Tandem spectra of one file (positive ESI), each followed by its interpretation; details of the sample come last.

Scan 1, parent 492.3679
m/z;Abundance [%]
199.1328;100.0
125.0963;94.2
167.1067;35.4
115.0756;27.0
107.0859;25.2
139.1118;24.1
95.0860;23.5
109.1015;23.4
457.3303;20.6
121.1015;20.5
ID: Likely formula C29H46O5 ([M+NH4]+, ion C29H50NO5+). It comes off at 11.3 min.
Peaks: 95.0860 C7H11+; 107.0859 C8H11+; 109.1015 C8H13+; 115.0756 C6H11O2+; 125.0963 C8H13O+; 139.1118 C9H15O+; 167.1067 C10H15O2+; 199.1328 C11H19O3+; 457.3303 C29H45O4+

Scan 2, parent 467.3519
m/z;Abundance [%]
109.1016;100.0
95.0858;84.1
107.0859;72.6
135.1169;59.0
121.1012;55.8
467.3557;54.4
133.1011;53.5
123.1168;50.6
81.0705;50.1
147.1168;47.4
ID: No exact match. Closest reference: enoxolone, CC1(C(=O)O)CCC2(C)CCC3(C)C(=CC(=O)C4C5(C)CCC(O)C(C)(C)C5CCC43C)C2C1 ([M+H-H2O]+ 453.3363), shifted by +14.0157 (+CH2). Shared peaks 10, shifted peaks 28. Ion formula C31H47O3+. Reads as one more CH2 (methylated form or homolog). The link is tentative. It comes off at 11.6 min.
Peaks: 81.0705 C6H9+; 95.0858 C7H11+; 107.0859 C8H11+; 109.1016 C8H13+; 123.1168 C9H15+; 135.1169 C10H15+; 147.1168 C11H15+; 467.3557 C31H47O3+ (precursor)

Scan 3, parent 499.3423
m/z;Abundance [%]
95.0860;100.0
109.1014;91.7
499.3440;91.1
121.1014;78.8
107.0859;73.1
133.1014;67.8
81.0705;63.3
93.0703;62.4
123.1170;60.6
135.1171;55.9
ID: Composition C31H47O5+; not identified further. It comes off at 11.1 min.
Peaks: 81.0705 C6H9+; 93.0703 C7H9+; 95.0860 C7H11+; 107.0859 C8H11+; 109.1014 C8H13+; 123.1170 C9H15+; 135.1171 C10H15+; 499.3440 C31H47O5+ (precursor)

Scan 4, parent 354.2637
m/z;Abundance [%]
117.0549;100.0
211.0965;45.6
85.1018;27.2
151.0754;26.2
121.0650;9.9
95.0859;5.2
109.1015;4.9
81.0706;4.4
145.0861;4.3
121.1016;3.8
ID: Likely formula C20H32O4 ([M+NH4]+, ion C20H36NO4+). It comes off at 11.0 min.
Peaks: 81.0706 C6H9+; 85.1018 C6H13+; 95.0859 C7H11+; 109.1015 C8H13+; 117.0549 C5H9O3+; 121.0650 C8H9O+; 145.0861 C7H13O3+; 151.0754 C9H11O2+; 211.0965 C11H15O4+

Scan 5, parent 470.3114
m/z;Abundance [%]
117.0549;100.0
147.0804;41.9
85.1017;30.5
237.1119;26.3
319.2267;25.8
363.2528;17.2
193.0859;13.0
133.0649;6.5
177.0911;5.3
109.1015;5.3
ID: Likely formula C25H40O7 ([M+NH4]+, ion C25H44NO7+). It comes off at 10.9 min.
Peaks: 85.1017 C6H13+; 109.1015 C8H13+; 117.0549 C5H9O3+; 133.0649 C9H9O+; 147.0804 C10H11O+; 177.0911 C11H13O2+; 193.0859 C11H13O3+; 237.1119 C13H17O4+; 319.2267 C20H31O3+; 363.2528 C22H35O4+

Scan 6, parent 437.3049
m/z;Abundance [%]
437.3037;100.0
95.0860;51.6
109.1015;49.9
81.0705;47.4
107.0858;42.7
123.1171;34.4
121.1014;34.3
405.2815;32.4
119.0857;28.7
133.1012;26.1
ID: Composition C29H41O3+; not identified further. It comes off at 11.5 min.
Peaks: 81.0705 C6H9+; 95.0860 C7H11+; 107.0858 C8H11+; 109.1015 C8H13+; 119.0857 C9H11+; 123.1171 C9H15+; 437.3037 C29H41O3+ (precursor)

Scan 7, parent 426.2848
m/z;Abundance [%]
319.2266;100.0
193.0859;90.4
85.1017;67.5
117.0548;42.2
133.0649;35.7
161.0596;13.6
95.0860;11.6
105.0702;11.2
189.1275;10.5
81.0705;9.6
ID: Likely formula C23H36O6 ([M+NH4]+, ion C23H40NO6+). It comes off at 10.9 min.
Peaks: 81.0705 C6H9+; 85.1017 C6H13+; 95.0860 C7H11+; 105.0702 C8H9+; 117.0548 C5H9O3+; 133.0649 C9H9O+; 161.0596 C10H9O2+; 189.1275 C13H17O+; 193.0859 C11H13O3+; 319.2266 C20H31O3+

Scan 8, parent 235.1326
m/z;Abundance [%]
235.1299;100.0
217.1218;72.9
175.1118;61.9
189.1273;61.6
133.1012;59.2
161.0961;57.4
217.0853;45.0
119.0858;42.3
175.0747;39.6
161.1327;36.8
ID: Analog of parthenolide (C=C1C(=O)OC2C1CCC(C)=CCCC1(C)OC21); mass difference -14.0157, -CH2. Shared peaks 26, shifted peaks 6. So [M+H]+ of C14H18O3. Treat the relationship as a lead only. It comes off at 15.0 min.
Peaks: 119.0858 C9H11+; 161.0961 C11H13O+; 161.1327 C12H17+; 175.0747 C11H11O2+; 175.1118 C12H15O+; 189.1273 C13H17O+; 217.1218 C14H17O2+

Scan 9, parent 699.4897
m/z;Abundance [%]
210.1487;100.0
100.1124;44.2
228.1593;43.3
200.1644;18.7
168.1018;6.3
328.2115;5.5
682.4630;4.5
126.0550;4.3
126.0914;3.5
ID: Level 2: Enniatin A | C36H63N3O9 | [M+NH4]+ | C1(C(C)C)OC(=O)C(C(C)CC)N(C)C(=O)C(C(C)C)OC(=O)C(C(C)CC)N(C)C(=O)C(C(C)C)OC(=O)C(C(C)CC)N(C)C1=O Isomers are not excluded. It comes off at 11.0 min.
Peaks: 100.1124 C6H14N+; 126.0914 C7H12NO+; 200.1644 C11H22NO2+; 210.1487 C12H20NO2+; 228.1593 C12H22NO3+; 328.2115 C17H30NO5+; 682.4630 C36H64N3O9+

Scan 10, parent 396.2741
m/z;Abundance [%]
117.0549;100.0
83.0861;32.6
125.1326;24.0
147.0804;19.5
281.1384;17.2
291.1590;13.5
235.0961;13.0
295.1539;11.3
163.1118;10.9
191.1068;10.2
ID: Likely formula C22H34O5 ([M+NH4]+, ion C22H38NO5+). It comes off at 11.0 min.
Peaks: 83.0861 C6H11+; 117.0549 C5H9O3+; 125.1326 C9H17+; 147.0804 C10H11O+; 163.1118 C11H15O+; 191.1068 C12H15O2+; 281.1384 C15H21O5+; 295.1539 C16H23O5+

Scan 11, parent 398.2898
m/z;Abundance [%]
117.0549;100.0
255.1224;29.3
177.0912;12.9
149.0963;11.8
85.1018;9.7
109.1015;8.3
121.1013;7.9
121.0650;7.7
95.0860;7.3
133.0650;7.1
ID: Likely formula C22H36O5 ([M+NH4]+, ion C22H40NO5+). It comes off at 11.1 min.
Peaks: 85.1018 C6H13+; 95.0860 C7H11+; 109.1015 C8H13+; 117.0549 C5H9O3+; 121.0650 C8H9O+; 133.0650 C9H9O+; 149.0963 C10H13O+; 177.0912 C11H13O2+; 255.1224 C13H19O5+

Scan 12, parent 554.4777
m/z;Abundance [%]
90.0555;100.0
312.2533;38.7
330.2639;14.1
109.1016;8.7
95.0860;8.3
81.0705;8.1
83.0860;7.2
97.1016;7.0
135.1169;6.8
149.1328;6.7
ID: Likely formula C33H63NO5 ([M+H]+, ion C33H64NO5+). Class: Carboxylic acids and derivatives. It comes off at 12.2 min.
Candidates for C33H63NO5 [M+H]+, with the chance of each: 21% COC(=O)CNC(=O)CC(CCCCCCCCCC(C)C)OC(=O)CCCCCCCCCCCC(C)C (in silico); 79% not listed
Peaks: 81.0705 C6H9+; 83.0860 C6H11+; 90.0555 C3H8NO2+; 95.0860 C7H11+; 97.1016 C7H13+; 109.1016 C8H13+; 135.1169 C10H15+; 149.1328 C11H17+; 312.2533 C18H34NO3+; 330.2639 C18H36NO4+

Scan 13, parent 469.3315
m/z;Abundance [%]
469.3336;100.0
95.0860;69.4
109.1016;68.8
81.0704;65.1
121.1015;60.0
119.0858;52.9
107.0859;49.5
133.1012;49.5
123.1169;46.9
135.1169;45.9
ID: Composition C30H45O4+; not identified further. Class: Prenol lipids. It comes off at 11.4 min.
Peaks: 81.0704 C6H9+; 95.0860 C7H11+; 107.0859 C8H11+; 109.1016 C8H13+; 119.0858 C9H11+; 123.1169 C9H15+; 135.1169 C10H15+; 469.3336 C30H45O4+ (precursor)

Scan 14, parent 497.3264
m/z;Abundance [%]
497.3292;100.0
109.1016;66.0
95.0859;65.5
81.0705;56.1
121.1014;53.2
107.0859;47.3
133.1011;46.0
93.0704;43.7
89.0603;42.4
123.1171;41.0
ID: Composition C31H45O5+; not identified further. It comes off at 11.2 min.
Peaks: 81.0705 C6H9+; 93.0704 C7H9+; 95.0859 C7H11+; 107.0859 C8H11+; 109.1016 C8H13+; 123.1171 C9H15+; 497.3292 C31H45O5+ (precursor)

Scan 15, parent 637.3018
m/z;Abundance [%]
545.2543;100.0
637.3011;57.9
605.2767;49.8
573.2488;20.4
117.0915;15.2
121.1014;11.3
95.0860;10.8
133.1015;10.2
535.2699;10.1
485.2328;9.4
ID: Likely formula C37H40N4O6 ([M+H]+, ion C37H41N4O6+). Class: Tetrapyrroles and derivatives. It comes off at 11.6 min.
Peaks: 95.0860 C7H11+; 117.0915 C6H13O2+; 535.2699 C33H35N4O3+; 545.2543 C34H33N4O3+; 573.2488 C35H33N4O4+; 605.2767 C36H37N4O5+; 637.3011 C37H41N4O6+ (precursor)

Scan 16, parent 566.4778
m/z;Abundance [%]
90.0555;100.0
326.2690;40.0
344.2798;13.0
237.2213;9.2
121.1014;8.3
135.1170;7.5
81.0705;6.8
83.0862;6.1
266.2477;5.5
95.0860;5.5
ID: Likely formula C34H63NO5 ([M+H]+, ion C34H64NO5+). Class: Carboxylic acids and derivatives. It comes off at 12.3 min.
Candidates for C34H63NO5 [M+H]+, with the chance of each: 14% COC(=O)CNC(=O)CC(CCCCCCCCCCC(C)C)OC(=O)CCC=CCCCCCCCC(C)C (in silico); 86% not listed
Peaks: 81.0705 C6H9+; 83.0862 C6H11+; 90.0555 C3H8NO2+; 95.0860 C7H11+; 135.1170 C10H15+; 237.2213 C16H29O+; 266.2477 C17H32NO+; 326.2690 C19H36NO3+; 344.2798 C19H38NO4+

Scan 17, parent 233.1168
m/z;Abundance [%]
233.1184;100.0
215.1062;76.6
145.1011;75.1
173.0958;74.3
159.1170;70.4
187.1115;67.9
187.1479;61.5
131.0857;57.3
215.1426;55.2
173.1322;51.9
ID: Composition C14H17O3+; not identified further. It comes off at 14.3 min.
Peaks: 131.0857 C10H11+; 145.1011 C11H13+; 159.1170 C12H15+; 173.0958 C12H13O+; 187.1115 C13H15O+; 215.1062 C14H15O2+; 233.1184 C14H17O3+ (precursor)

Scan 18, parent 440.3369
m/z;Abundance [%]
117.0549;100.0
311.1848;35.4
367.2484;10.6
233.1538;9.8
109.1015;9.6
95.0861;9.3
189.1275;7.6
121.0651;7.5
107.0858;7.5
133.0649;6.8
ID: Composition C25H46NO5+; not identified further. It comes off at 11.3 min.
Peaks: 95.0861 C7H11+; 107.0858 C8H11+; 109.1015 C8H13+; 117.0549 C5H9O3+; 121.0651 C8H9O+; 133.0649 C9H9O+; 189.1275 C13H17O+; 233.1538 C15H21O2+; 311.1848 C17H27O5+; 367.2484 C21H35O5+

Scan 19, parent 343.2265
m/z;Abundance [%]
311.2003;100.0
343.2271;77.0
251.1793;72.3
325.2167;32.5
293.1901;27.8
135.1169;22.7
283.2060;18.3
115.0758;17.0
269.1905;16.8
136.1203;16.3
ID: Composition C22H31O3+; not identified further. It comes off at 10.9 min.
Peaks: 115.0758 C6H11O2+; 135.1169 C10H15+; 251.1793 C19H23+; 269.1905 C19H25O+; 283.2060 C20H27O+; 293.1901 C21H25O+; 311.2003 C21H27O2+; 325.2167 C22H29O2+; 343.2271 C22H31O3+ (precursor)

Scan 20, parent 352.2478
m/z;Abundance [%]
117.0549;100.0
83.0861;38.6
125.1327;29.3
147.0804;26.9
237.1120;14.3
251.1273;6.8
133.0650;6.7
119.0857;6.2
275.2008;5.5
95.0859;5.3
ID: Likely formula C20H30O4 ([M+NH4]+, ion C20H34NO4+). It comes off at 10.9 min.
Peaks: 83.0861 C6H11+; 95.0859 C7H11+; 117.0549 C5H9O3+; 119.0857 C9H11+; 125.1327 C9H17+; 133.0650 C9H9O+; 147.0804 C10H11O+; 237.1120 C13H17O4+; 251.1273 C14H19O4+; 275.2008 C18H27O2+

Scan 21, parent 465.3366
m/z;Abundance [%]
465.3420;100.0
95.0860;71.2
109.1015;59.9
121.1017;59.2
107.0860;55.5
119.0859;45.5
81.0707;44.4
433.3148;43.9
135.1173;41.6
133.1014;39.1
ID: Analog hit: enoxolone | CC1(C(=O)O)CCC2(C)CCC3(C)C(=CC(=O)C4C5(C)CCC(O)C(C)(C)C5CCC43C)C2C1 | [M+H-H2O]+ | delta +12.0000 | +C. (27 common, 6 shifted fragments) That gives C31H45O3+. Treat the relationship as a lead only. It comes off at 11.7 min.
Peaks: 81.0707 C6H9+; 95.0860 C7H11+; 107.0860 C8H11+; 109.1015 C8H13+; 119.0859 C9H11+; 135.1173 C10H15+

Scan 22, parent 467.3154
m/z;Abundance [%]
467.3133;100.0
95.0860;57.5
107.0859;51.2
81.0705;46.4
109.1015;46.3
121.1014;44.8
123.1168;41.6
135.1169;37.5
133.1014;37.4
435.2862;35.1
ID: Composition C30H43O4+; not identified further. It comes off at 11.4 min.
Peaks: 81.0705 C6H9+; 95.0860 C7H11+; 107.0859 C8H11+; 109.1015 C8H13+; 123.1168 C9H15+; 135.1169 C10H15+; 467.3133 C30H43O4+ (precursor)

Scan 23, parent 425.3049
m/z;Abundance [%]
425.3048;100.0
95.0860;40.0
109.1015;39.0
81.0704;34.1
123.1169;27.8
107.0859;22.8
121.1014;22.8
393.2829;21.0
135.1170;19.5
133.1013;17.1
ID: Composition C28H41O3+; not identified further. It comes off at 11.4 min.
Peaks: 81.0704 C6H9+; 95.0860 C7H11+; 107.0859 C8H11+; 109.1015 C8H13+; 123.1169 C9H15+; 135.1170 C10H15+; 425.3048 C28H41O3+ (precursor)

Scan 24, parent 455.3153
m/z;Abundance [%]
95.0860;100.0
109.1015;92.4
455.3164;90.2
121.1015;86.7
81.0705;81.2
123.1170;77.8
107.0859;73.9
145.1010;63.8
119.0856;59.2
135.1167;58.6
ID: Composition C29H43O4+; not identified further. It comes off at 11.2 min.
Peaks: 81.0705 C6H9+; 95.0860 C7H11+; 107.0859 C8H11+; 109.1015 C8H13+; 119.0856 C9H11+; 123.1170 C9H15+; 135.1167 C10H15+; 145.1010 C11H13+; 455.3164 C29H43O4+ (precursor)

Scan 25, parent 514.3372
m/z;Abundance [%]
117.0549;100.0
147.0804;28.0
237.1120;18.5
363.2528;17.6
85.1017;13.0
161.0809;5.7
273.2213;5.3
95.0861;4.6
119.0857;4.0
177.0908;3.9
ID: Likely formula C27H44O8 ([M+NH4]+, ion C27H48NO8+). It comes off at 11.0 min.
Peaks: 85.1017 C6H13+; 95.0861 C7H11+; 117.0549 C5H9O3+; 119.0857 C9H11+; 147.0804 C10H11O+; 161.0809 C7H13O4+; 237.1120 C13H17O4+; 273.2213 C19H29O+; 363.2528 C22H35O4+

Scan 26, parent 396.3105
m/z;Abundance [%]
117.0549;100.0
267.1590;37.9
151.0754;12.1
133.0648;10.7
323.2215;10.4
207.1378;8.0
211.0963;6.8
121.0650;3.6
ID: Composition C23H42NO4+; not identified further. It comes off at 11.2 min.
Peaks: 117.0549 C5H9O3+; 133.0648 C9H9O+; 151.0754 C9H11O2+; 207.1378 C13H19O2+; 211.0963 C11H15O4+; 267.1590 C15H23O4+; 323.2215 C19H31O4+

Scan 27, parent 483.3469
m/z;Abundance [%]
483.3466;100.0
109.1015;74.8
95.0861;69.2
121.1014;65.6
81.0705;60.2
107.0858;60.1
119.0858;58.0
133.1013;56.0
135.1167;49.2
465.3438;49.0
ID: Composition C31H47O4+; not identified further. It comes off at 11.4 min.
Peaks: 81.0705 C6H9+; 95.0861 C7H11+; 107.0858 C8H11+; 109.1015 C8H13+; 119.0858 C9H11+; 135.1167 C10H15+; 483.3466 C31H47O4+ (precursor)

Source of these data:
Source given for the study: environmental samples
MS platform: Q Exactive
Preparation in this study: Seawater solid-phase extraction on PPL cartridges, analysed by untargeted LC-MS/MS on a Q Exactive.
This injection: material: coastal sea water DOM; extract: PPL solid-phase extraction
Dataset: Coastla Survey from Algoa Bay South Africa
